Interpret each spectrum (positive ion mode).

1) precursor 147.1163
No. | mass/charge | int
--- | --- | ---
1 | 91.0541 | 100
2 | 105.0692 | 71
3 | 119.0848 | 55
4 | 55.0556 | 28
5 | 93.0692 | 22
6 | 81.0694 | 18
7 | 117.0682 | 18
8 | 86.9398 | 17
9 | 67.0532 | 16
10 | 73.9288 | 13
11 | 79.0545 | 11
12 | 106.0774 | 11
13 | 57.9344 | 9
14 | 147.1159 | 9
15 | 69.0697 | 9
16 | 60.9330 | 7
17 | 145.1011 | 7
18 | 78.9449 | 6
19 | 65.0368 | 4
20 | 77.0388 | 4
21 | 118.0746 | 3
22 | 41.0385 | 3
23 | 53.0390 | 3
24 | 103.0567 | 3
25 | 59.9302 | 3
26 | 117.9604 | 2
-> Ion formula C11H15+; adduct and structure open.
Peak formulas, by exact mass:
- 67.0532 = C5H7+
- 69.0697 = C5H9+
- 77.0388 = C6H5+
- 79.0545 = C6H7+
- 81.0694 = C6H9+
- 91.0541 = C7H7+
- 93.0692 = C7H9+
- 105.0692 = C8H9+
- 119.0848 = C9H11+
- 147.1159 = C11H15+ (precursor)

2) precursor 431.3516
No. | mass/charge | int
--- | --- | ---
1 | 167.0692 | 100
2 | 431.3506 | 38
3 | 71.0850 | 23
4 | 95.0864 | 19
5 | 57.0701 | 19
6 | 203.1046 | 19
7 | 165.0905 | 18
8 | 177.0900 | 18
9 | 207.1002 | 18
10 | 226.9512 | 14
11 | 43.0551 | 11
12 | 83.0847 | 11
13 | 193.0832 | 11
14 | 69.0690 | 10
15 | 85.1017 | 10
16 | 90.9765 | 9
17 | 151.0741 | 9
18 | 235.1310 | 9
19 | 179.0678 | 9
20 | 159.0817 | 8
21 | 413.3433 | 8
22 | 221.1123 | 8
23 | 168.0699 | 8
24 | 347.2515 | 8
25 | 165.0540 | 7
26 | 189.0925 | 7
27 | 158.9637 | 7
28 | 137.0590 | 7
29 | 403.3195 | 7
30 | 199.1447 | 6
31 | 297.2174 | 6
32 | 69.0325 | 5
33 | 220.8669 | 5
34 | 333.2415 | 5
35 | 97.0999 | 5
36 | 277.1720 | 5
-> Ion formula C28H47O3+; adduct and structure open.
Peak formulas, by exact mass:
- 43.0551 = C3H7+
- 57.0701 = C4H9+
- 69.0325 = C4H5O+
- 69.0690 = C5H9+
- 71.0850 = C5H11+
- 83.0847 = C6H11+
- 85.1017 = C6H13+
- 95.0864 = C7H11+
- 97.0999 = C7H13+
- 137.0590 = C8H9O2+
- 151.0741 = C9H11O2+
- 165.0540 = C9H9O3+
- 165.0905 = C10H13O2+
- 167.0692 = C9H11O3+
- 177.0900 = C11H13O2+
- 203.1046 = C13H15O2+
- 207.1002 = C12H15O3+
- 235.1310 = C14H19O3+
- 333.2415 = C21H33O3+
- 403.3195 = C26H43O3+
- 413.3433 = C28H45O2+
- 431.3506 = C28H47O3+ (precursor)

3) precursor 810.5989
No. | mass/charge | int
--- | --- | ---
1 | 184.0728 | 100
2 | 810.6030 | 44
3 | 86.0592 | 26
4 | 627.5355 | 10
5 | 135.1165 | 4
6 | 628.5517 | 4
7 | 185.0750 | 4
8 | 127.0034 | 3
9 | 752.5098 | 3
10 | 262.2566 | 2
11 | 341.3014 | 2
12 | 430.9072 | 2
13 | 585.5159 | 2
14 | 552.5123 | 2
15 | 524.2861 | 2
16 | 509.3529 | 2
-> phosphatidylcholine; PC 38:4; C46H84NO8P; [M+H]+.
Peak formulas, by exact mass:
- 86.0592 = C4H8NO+
- 135.1165 = C10H15+
- 184.0728 = C5H15NO4P+
- 627.5355 = C41H71O4+
- 810.6030 = C46H85NO8P+ (precursor)

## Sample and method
Species: Homo sapiens
MS platform: 6545 Q-TOF LC/MS
Dataset: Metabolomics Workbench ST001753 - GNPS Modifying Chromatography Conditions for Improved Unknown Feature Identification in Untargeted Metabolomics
